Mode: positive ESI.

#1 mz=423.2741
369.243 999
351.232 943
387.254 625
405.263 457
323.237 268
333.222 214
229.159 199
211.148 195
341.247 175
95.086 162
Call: Level 3: related to the [M+H]+ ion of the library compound, CCC(CO)OC(=O)CCC(C)C1CCC2C3C(=O)CC4CC(O)CCC4(C)C3CC(=O)C12C, with -C4H6 (-54.0470 Da). Formula C24H38O6, [M+H]+. The formula is firmer than the structure. Elutes at 4.5 min.
Peak formulas, by exact mass: 95.086 C7H11+; 211.148 C16H19+; 229.159 C16H21O+; 323.237 C23H31O+; 333.222 C24H29O+ loss of H10O5; 341.247 C23H33O2+ loss of CH6O4; 351.232 C24H31O2+ loss of H8O4; 369.243 C24H33O3+ loss of 3 H2O; 387.254 C24H35O4+ loss of 2 H2O

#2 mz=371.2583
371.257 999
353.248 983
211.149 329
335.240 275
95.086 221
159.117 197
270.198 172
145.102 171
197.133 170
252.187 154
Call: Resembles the [M+H-H2O]+ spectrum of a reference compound (CC(CCC(=O)O)C1CCC2C3C(O)CC4CC(=O)CCC4(C)C3CCC12C, m/z 373.2737); the precursor differs by -H2. That gives C24H35O3+. The scaffold is a hypothesis. Elutes at 4.5 min.
Peak formulas, by exact mass: 95.086 C7H11+; 145.102 C11H13+; 159.117 C12H15+; 197.133 C15H17+; 211.149 C16H19+; 353.248 C24H33O2+ loss of H2O; 371.257 precursor

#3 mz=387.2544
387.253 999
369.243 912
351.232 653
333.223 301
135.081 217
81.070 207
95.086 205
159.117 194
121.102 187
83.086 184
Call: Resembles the [M+H-H2O]+ spectrum of FA 18:2;O3 (m/z 311.2217); the precursor differs by +C6H4. Ion formula C24H35O4+. Treat the relationship as a lead only. Possibly an in-source product of scan 1. Elutes at 4.5 min.
Peak formulas, by exact mass: 81.070 C6H9+; 83.086 C6H11+; 95.086 C7H11+; 135.081 C9H11O+; 159.117 C12H15+; 333.223 C24H29O+ loss of 3 H2O; 351.232 C24H31O2+ loss of 2 H2O; 369.243 C24H33O3+ loss of H2O; 387.253 precursor

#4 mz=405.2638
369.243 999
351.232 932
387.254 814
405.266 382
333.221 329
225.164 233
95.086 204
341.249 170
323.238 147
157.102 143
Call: Composition C24H37O5+; not identified further. Estimated probability 1.00. Elutes at 4.5 min.
Peak formulas, by exact mass: 95.086 C7H11+; 157.102 C12H13+; 225.164 C17H21+; 323.238 C23H31O+ loss of CH6O4; 341.249 C23H33O2+ loss of CH2O2 + H2O; 351.232 C24H31O2+ loss of 3 H2O; 369.243 C24H33O3+ loss of 2 H2O; 387.254 C24H35O4+ loss of H2O; 405.266 precursor

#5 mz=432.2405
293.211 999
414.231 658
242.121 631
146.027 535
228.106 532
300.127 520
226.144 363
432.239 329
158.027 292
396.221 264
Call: C21H38NO6S+; most likely C21H37NO6S as [M+H]+. No structure assigned. Estimated probability 0.90. Elutes at 4.5 min.
Peak formulas, by exact mass: 146.027 C5H8NO2S+; 158.027 C6H8NO2S+; 226.144 C12H20NO3+; 228.106 C11H18NO2S+; 242.121 C12H20NO2S+; 293.211 C18H29O3+; 300.127 C14H22NO4S+; 396.221 C21H34NO4S+ loss of 2 H2O; 414.231 C21H36NO5S+ loss of H2O; 432.239 precursor

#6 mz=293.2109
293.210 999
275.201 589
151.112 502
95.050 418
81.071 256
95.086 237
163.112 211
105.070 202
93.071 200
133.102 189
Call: Composition C18H29O3+; not identified further. Estimated probability 1.00. Elutes at 4.5 min.
Peak formulas, by exact mass: 81.071 C6H9+; 93.071 C7H9+; 95.050 C6H7O+; 95.086 C7H11+; 105.070 C8H9+; 151.112 C10H15O+; 163.112 C11H15O+; 275.201 C18H27O2+ loss of H2O; 293.210 precursor

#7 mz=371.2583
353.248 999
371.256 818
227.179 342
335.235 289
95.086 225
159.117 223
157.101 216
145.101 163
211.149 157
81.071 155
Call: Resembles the [M+H-2H2O]+ spectrum of Muricholic acid (CC(CCC(=O)O)C1CCC2C3C(O)C(O)C4CC(O)CCC4(C)C3CCC12C, m/z 373.2737); the precursor differs by -H2. That gives C24H35O3+. The scaffold is a hypothesis. Elutes at 4.6 min.
Peak formulas, by exact mass: 81.071 C6H9+; 95.086 C7H11+; 145.101 C11H13+; 157.101 C12H13+; 159.117 C12H15+; 211.149 C16H19+; 227.179 C17H23+; 353.248 C24H33O2+ loss of H2O; 371.256 precursor

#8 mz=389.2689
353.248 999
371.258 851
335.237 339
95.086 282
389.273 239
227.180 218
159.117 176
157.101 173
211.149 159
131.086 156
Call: Composition C24H37O4+; not identified further. Class: Steroids and steroid derivatives. Estimated probability 1.00. Elutes at 4.6 min.
Peak formulas, by exact mass: 95.086 C7H11+; 131.086 C10H11+; 157.101 C12H13+; 159.117 C12H15+; 211.149 C16H19+; 227.180 C17H23+; 335.237 C24H31O+ loss of 3 H2O; 353.248 C24H33O2+ loss of 2 H2O; 371.258 C24H35O3+ loss of H2O; 389.273 precursor

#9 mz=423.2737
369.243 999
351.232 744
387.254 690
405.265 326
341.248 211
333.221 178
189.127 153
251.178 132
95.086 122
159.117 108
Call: Level 3: related to the [M+H]+ ion of 3a-7,12-diketo-cholanic-acid, CC(CCC(=O)O)C1CCC2C3C(=O)CC4CC(O)CCC4(C)C3CC(=O)C12C, with +H2O (+18.0106 Da). That gives C24H39O6+. Most simply water added: a hydrated form, or a less dehydrated ion of the same compound, position undetermined. The scaffold is a hypothesis. Elutes at 4.6 min.
Peak formulas, by exact mass: 95.086 C7H11+; 159.117 C12H15+; 189.127 C13H17O+; 341.248 C23H33O2+ loss of CH6O4; 351.232 C24H31O2+ loss of H8O4; 369.243 C24H33O3+ loss of 3 H2O; 387.254 C24H35O4+ loss of 2 H2O; 405.265 C24H37O5+ loss of H2O

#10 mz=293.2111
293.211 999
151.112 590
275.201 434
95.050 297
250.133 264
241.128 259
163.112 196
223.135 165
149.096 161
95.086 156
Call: Composition C18H29O3+; not identified further. Estimated probability 1.00. Elutes at 4.6 min.
Peak formulas, by exact mass: 95.050 C6H7O+; 95.086 C7H11+; 149.096 C10H13O+; 151.112 C10H15O+; 163.112 C11H15O+; 275.201 C18H27O2+ loss of H2O; 293.211 precursor

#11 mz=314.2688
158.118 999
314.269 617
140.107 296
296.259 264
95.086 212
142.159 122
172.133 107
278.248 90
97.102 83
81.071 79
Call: Composition C18H36NO3+; not identified further. Estimated probability 0.99. Elutes at 4.6 min.
Peak formulas, by exact mass: 81.071 C6H9+; 95.086 C7H11+; 97.102 C7H13+; 140.107 C8H14NO+; 142.159 C9H20N+; 158.118 C8H16NO2+; 172.133 C9H18NO2+; 278.248 C18H32NO+ loss of 2 H2O; 296.259 C18H34NO2+ loss of H2O; 314.269 precursor

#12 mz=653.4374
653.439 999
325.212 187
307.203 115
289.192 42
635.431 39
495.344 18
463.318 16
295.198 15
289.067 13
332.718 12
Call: Unknown. Elutes at 4.6 min.

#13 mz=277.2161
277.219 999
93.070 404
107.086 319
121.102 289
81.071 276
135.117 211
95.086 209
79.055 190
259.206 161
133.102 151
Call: C18H28O2, [M+H]+: FA 18:4 or an isomer (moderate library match). The chain is known only by its carbons and double bonds. Elutes at 4.7 min.
Peak formulas, by exact mass: 79.055 C6H7+; 81.071 C6H9+; 93.070 C7H9+; 95.086 C7H11+; 107.086 C8H11+; 135.117 C10H15+; 259.206 C18H27O+ loss of H2O; 277.219 precursor

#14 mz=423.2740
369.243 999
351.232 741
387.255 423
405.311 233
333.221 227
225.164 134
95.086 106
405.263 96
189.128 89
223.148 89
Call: Level 3: related to the [M+H]+ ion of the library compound, CC(CCC(=O)O)C1CCC2C3C(=O)C(O)C4CC(O)CCC4(C)C3CCC12C, with +O (+15.9949 Da). Likely C24H38O6, observed as [M+H]+. The link is tentative. Elutes at 4.7 min.
Peak formulas, by exact mass: 95.086 C7H11+; 189.128 C13H17O+; 225.164 C17H21+; 333.221 C24H29O+ loss of H10O5; 351.232 C24H31O2+ loss of H8O4; 369.243 C24H33O3+ loss of 3 H2O; 387.255 C24H35O4+ loss of 2 H2O; 405.263 C24H37O5+ loss of H2O

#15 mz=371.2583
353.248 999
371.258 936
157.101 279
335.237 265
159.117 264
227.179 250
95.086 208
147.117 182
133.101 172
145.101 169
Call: Composition C24H35O3+; not identified further. Estimated probability 1.00. Elutes at 4.7 min.
Peak formulas, by exact mass: 95.086 C7H11+; 145.101 C11H13+; 147.117 C11H15+; 157.101 C12H13+; 159.117 C12H15+; 227.179 C17H23+; 335.237 C24H31O+ loss of 2 H2O; 353.248 C24H33O2+ loss of H2O; 371.258 precursor

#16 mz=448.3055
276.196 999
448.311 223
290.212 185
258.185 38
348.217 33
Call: Composition C26H42NO5+; not identified further. Estimated probability 0.99. Elutes at 4.7 min.
Peak formulas, by exact mass: 276.196 C17H26NO2+; 290.212 C18H28NO2+; 448.311 precursor

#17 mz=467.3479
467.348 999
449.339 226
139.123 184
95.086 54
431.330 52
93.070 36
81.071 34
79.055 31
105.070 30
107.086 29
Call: Tentative composition C26H47N2O5+. This ion alone may not settle the call. Estimated probability 0.55. Elutes at 4.7 min.
Peak formulas, by exact mass: 79.055 C6H7+; 81.071 C6H9+; 93.070 C7H9+; 95.086 C7H11+; 105.070 C8H9+; 107.086 C8H11+; 139.123 C8H15N2+; 449.339 C26H45N2O4+ loss of H2O; 467.348 precursor

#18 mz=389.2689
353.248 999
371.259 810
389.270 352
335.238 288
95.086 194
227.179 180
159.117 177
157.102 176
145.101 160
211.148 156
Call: Composition C24H37O4+; not identified further. Estimated probability 1.00. Elutes at 4.7 min.
Peak formulas, by exact mass: 95.086 C7H11+; 145.101 C11H13+; 157.102 C12H13+; 159.117 C12H15+; 211.148 C16H19+; 227.179 C17H23+; 335.238 C24H31O+ loss of 3 H2O; 353.248 C24H33O2+ loss of 2 H2O; 371.259 C24H35O3+ loss of H2O; 389.270 precursor

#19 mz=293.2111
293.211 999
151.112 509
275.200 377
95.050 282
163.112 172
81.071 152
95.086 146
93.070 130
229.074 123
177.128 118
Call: Composition C18H29O3+; not identified further. Estimated probability 1.00. Elutes at 4.7 min.
Peak formulas, by exact mass: 81.071 C6H9+; 93.070 C7H9+; 95.050 C6H7O+; 95.086 C7H11+; 151.112 C10H15O+; 163.112 C11H15O+; 177.128 C12H17O+; 275.200 C18H27O2+ loss of H2O; 293.211 precursor

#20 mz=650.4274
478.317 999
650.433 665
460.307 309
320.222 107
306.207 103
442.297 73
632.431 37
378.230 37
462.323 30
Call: No confident match or formula. Elutes at 4.7 min.

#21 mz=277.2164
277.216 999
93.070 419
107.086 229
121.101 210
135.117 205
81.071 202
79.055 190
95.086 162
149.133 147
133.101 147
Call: Composition C18H29O2+; not identified further. Estimated probability 1.00. Elutes at 4.8 min.
Peak formulas, by exact mass: 79.055 C6H7+; 81.071 C6H9+; 93.070 C7H9+; 95.086 C7H11+; 107.086 C8H11+; 135.117 C10H15+; 149.133 C11H17+; 277.216 precursor

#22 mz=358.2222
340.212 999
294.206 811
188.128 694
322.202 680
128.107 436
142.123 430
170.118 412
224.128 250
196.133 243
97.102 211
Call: Composition C18H32NO6+; not identified further. Estimated probability 0.99. Elutes at 4.8 min.
Peak formulas, by exact mass: 97.102 C7H13+; 128.107 C7H14NO+; 142.123 C8H16NO+; 170.118 C9H16NO2+; 188.128 C9H18NO3+; 196.133 C11H18NO2+; 224.128 C12H18NO3+; 294.206 C17H28NO3+ loss of CH2O2 + H2O; 322.202 C18H28NO4+ loss of 2 H2O; 340.212 C18H30NO5+ loss of H2O

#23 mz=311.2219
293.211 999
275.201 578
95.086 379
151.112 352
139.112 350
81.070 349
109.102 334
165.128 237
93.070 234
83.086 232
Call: Composition C18H31O4+; not identified further. Class: Fatty Acyls. Estimated probability 1.00. Elutes at 4.8 min.
Peak formulas, by exact mass: 81.070 C6H9+; 83.086 C6H11+; 93.070 C7H9+; 95.086 C7H11+; 109.102 C8H13+; 139.112 C9H15O+; 151.112 C10H15O+; 165.128 C11H17O+; 275.201 C18H27O2+ loss of 2 H2O; 293.211 C18H29O3+ loss of H2O

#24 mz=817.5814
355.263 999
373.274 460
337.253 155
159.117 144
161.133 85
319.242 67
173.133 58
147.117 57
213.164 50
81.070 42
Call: Composition C48H81O10+; not identified further. Estimated probability 1.00. Elutes at 4.8 min.
Ranked candidates for C24H40O5 [2M+H]+: Muricholic acid, CC(CCC(=O)O)C1CCC2C3C(O)C(O)C4CC(O)CCC4(C)C3CCC12C 0.30; not listed 0.70
Peak formulas, by exact mass: 81.070 C6H9+; 147.117 C11H15+; 159.117 C12H15+; 161.133 C12H17+; 173.133 C13H17+; 213.164 C16H21+; 319.242 C24H31+; 337.253 C24H33O+; 355.263 C24H35O2+; 373.274 C24H37O3+

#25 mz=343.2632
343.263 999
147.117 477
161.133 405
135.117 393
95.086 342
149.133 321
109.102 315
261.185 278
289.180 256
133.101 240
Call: Composition C23H35O2+; not identified further. Estimated probability 0.98. Elutes at 4.8 min.
Ranked candidates for C23H36O3 [M+H-H2O]+: CC(CCC(=O)O)C1CCC2C3CC=C4CC(O)CCC4C3CCC12C 0.10; not listed 0.90
Peak formulas, by exact mass: 95.086 C7H11+; 109.102 C8H13+; 135.117 C10H15+; 147.117 C11H15+; 149.133 C11H17+; 161.133 C12H17+; 261.185 C17H25O2+ loss of C6H10; 343.263 precursor

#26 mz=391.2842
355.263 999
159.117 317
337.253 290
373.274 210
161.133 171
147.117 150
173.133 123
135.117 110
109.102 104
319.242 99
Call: C24H39O4+; most likely C24H38O4 as [M+H]+. No structure assigned. Estimated probability 0.80. Elutes at 4.8 min.
Ranked candidates for C24H38O4 [M+H]+: CC(CCC(=O)O)C1CCC2C3CC(=O)C4CC(O)CCC4(C)C3CCC12C 0.09; 3beta,7beta-Dihydroxychol-5-en-24-oic Acid, CC(CCC(=O)O)C1CCC2C3C(O)C=C4CC(O)CCC4(C)C3CCC12C 0.05; not listed 0.86
Peak formulas, by exact mass: 109.102 C8H13+; 135.117 C10H15+; 147.117 C11H15+; 159.117 C12H15+; 161.133 C12H17+; 173.133 C13H17+; 319.242 C24H31+ loss of H8O4; 337.253 C24H33O+ loss of 3 H2O; 355.263 C24H35O2+ loss of 2 H2O; 373.274 C24H37O3+ loss of H2O

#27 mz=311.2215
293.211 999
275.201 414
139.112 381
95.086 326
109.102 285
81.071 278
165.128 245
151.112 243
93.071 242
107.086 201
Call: Composition C18H31O4+; not identified further. Estimated probability 1.00. Elutes at 4.9 min.
Peak formulas, by exact mass: 81.071 C6H9+; 93.071 C7H9+; 95.086 C7H11+; 107.086 C8H11+; 109.102 C8H13+; 139.112 C9H15O+; 151.112 C10H15O+; 165.128 C11H17O+; 275.201 C18H27O2+ loss of 2 H2O; 293.211 C18H29O3+ loss of H2O

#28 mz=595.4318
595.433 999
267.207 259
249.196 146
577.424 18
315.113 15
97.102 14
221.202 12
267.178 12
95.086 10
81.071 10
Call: Not annotated. Elutes at 4.9 min.

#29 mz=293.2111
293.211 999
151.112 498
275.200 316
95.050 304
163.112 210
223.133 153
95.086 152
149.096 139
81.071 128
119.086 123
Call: Composition C18H29O3+; not identified further. Estimated probability 1.00. Elutes at 4.9 min.
Peak formulas, by exact mass: 81.071 C6H9+; 95.050 C6H7O+; 95.086 C7H11+; 119.086 C9H11+; 149.096 C10H13O+; 151.112 C10H15O+; 163.112 C11H15O+; 223.133 C13H19O3+ loss of C5H10; 275.200 C18H27O2+ loss of H2O; 293.211 precursor

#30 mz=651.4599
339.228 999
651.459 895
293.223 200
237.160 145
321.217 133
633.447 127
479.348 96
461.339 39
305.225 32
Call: No confident match or formula. Elutes at 4.9 min.

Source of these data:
Organism: Mus musculus
MS platform: Q Exactive
Health: healthy
Diet phase: returned to normal diet
Extract: methanol-water (4:1)
Method: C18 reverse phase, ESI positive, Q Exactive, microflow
Time: day 75
Material: feces
Treatment: iron-supplemented diet (0.6% Fe)
Data set: 09182020 Mouse diet study microflow
